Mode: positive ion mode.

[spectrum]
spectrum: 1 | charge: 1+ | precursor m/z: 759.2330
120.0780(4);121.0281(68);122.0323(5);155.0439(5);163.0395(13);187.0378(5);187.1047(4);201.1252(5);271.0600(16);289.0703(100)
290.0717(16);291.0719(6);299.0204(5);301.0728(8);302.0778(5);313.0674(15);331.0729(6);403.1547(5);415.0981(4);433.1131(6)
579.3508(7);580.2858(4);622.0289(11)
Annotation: Ion C33H43O20+, likely [M+H]+ of C33H42O20; structure open. It comes off at 4.3 min.
Peak formulas, by exact mass: 121.0281: C7H5O2+ | 163.0395: C9H7O3+ | 187.0378: C11H7O3+ | 271.0600: C15H11O5+ | 289.0703: C15H13O6+ | 403.1547: C25H23O5+ | 415.0981: C28H15O4+ | 433.1131: C21H21O10+

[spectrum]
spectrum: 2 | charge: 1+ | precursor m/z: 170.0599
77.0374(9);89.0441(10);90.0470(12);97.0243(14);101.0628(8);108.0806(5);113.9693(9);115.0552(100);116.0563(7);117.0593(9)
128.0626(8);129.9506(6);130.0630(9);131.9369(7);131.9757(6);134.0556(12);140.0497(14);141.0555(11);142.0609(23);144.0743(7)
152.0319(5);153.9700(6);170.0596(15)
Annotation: Ion C11H8NO+, likely [M+H]+ of C11H7NO; structure open. It comes off at 2.2 min.
Peak formulas, by exact mass: 77.0374: C6H5+ | 90.0470: C7H6+• | 115.0552: C9H7+ | 140.0497: C10H6N+ | 170.0596: C11H8NO+ precursor

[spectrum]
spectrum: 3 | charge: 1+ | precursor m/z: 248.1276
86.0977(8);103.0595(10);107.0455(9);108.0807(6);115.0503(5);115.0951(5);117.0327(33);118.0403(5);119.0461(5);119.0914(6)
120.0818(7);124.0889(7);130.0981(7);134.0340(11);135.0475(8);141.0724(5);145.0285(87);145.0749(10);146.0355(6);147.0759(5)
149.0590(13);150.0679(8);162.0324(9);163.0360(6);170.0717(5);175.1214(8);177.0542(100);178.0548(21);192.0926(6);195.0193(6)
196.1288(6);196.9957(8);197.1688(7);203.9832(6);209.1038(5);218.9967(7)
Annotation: Composition C14H18NO3+; not identified further. It comes off at 4.1 min.
Peak formulas, by exact mass: 108.0807: C7H10N+ | 117.0327: C8H5O+ | 120.0818: C8H10N+ | 145.0285: C9H5O2+ | 149.0590: C9H9O2+ | 177.0542: C10H9O3+

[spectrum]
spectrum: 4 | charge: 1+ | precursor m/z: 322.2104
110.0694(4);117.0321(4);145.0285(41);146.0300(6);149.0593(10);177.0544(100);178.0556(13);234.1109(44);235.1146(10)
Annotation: Ion C17H28N3O3+, likely [M+H]+ of C17H27N3O3; structure open. It comes off at 3.2 min.
Chance of each structure for C17H27N3O3 [M+H]+: 0.25 COc1cc(C=CC(=O)NCCCCNCCCN)ccc1O | 0.13 COc1cc(C=CC(=O)NCCCNCCCCN)ccc1O (in silico) | 0.62 something else
Peak formulas, by exact mass: 145.0285: C9H5O2+ | 149.0593: C9H9O2+ | 177.0544: C10H9O3+ | 234.1109: C13H16NO3+

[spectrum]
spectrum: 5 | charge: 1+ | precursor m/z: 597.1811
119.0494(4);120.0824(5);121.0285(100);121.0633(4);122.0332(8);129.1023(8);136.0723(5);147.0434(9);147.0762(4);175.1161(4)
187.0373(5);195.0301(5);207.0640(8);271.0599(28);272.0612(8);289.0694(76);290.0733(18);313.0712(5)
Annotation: Ion C27H33O15+, likely [M+H]+ of C27H32O15; structure open. It comes off at 4.7 min.
Peak formulas, by exact mass: 119.0494: C8H7O+ | 121.0285: C7H5O2+ | 147.0434: C9H7O2+ | 187.0373: C11H7O3+ | 207.0640: C11H11O4+ | 271.0599: C15H11O5+ | 289.0694: C15H13O6+ | 313.0712: C17H13O6+

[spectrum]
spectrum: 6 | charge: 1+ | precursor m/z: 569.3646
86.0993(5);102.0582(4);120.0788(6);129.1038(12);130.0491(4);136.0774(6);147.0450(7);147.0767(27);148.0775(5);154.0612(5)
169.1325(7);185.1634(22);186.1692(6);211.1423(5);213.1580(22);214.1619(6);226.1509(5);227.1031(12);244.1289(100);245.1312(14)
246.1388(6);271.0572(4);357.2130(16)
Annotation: Ion C27H49N6O7+, likely [M+H]+ of C27H48N6O7; structure open. Class: Polypeptides. It comes off at 4.8 min.
Peak formulas, by exact mass: 130.0491: C5H8NO3+ | 147.0450: C9H7O2+ | 147.0767: C5H11N2O3+ | 154.0612: C6H8N3O2+ | 169.1325: C9H17N2O+ | 226.1509: C6H20N5O4+ | 244.1289: C10H18N3O4+ | 357.2130: C16H29N4O5+

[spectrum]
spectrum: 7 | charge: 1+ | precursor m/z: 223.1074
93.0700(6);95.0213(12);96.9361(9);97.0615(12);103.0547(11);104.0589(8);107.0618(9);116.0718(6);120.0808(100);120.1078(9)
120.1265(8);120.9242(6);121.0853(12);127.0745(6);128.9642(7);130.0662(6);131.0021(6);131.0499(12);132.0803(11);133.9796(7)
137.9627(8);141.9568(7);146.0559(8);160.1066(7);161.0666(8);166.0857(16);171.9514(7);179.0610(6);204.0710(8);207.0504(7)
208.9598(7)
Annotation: Ion C11H15N2O3+, likely [M+H]+ of C11H14N2O3; structure open. Class: Carboxylic acids and derivatives. It comes off at 2.1 min.
Chance of each structure for C11H14N2O3 [M+H]+: 0.26 Glycyl-phenylalanine, NCC(=O)NC(Cc1ccccc1)C(=O)O | 0.04 2-(methylcarbamoylamino)-3-phenylpropanoic acid, CNC(=O)NC(Cc1ccccc1)C(=O)O | 0.70 something else
Peak formulas, by exact mass: 93.0700: C7H9+ | 103.0547: C8H7+ | 120.0808: C8H10N+ | 127.0745: C7H11O2+ | 131.0499: C9H7O+ | 132.0803: C9H10N+ | 166.0857: C9H12NO2+

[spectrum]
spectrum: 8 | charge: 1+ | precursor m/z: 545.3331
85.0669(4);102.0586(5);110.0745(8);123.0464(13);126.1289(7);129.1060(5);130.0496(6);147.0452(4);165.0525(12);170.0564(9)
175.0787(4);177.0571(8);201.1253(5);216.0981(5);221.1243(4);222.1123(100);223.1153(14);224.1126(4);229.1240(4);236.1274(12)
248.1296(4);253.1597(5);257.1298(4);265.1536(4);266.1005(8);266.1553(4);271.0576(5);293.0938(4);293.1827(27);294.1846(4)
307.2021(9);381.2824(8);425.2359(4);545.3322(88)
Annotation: Ion C29H45N4O6+, likely [M+H]+ of C29H44N4O6; structure open. It comes off at 4.0 min.
Chance of each structure for C29H44N4O6 [M+H]+: 0.08 NCCCN(CCCCCN(CCCN)C(=O)CCc1ccc(O)c(O)c1)C(=O)CCc1ccc(O)c(O)c1 | 0.05 O=C(CCc1ccc(O)c(O)c1)NCCCNCCCCCNCCCNC(=O)CCc1ccc(O)c(O)c1 (in silico) | 0.04 O=C(CCc1ccc(O)c(O)c1)NCCCCNCCCCNCCCNC(=O)CCc1ccc(O)c(O)c1 (in silico) | 0.83 something else
Peak formulas, by exact mass: 130.0496: C5H8NO3+ | 165.0525: C7H7N3O2+• | 170.0564: C6H8N3O3+ | 216.0981: C8H14N3O4+ | 221.1243: C7H17N4O4+ | 222.1123: C12H16NO3+ | 224.1126: C8H18NO6+ | 236.1274: C13H18NO3+ | 248.1296: C14H18NO3+ | 253.1597: C18H21O+ | 257.1298: C15H17N2O2+ | 265.1536: C14H21N2O3+ | 266.1553: C18H20NO+ | 293.1827: C11H25N4O5+ | 307.2021: C17H27N2O3+ | 425.2359: C20H33N4O6+ | 545.3322: C29H45N4O6+ precursor

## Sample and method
Species: Solanum tuberosum
Mass spectrometer: maXis Impact
This injection: strain: Mountain Rose; method: C18 reversed-phase, positive polarity, maXis Impact; flesh color: Red; material: potato tuber; treatment: Microwaved
Data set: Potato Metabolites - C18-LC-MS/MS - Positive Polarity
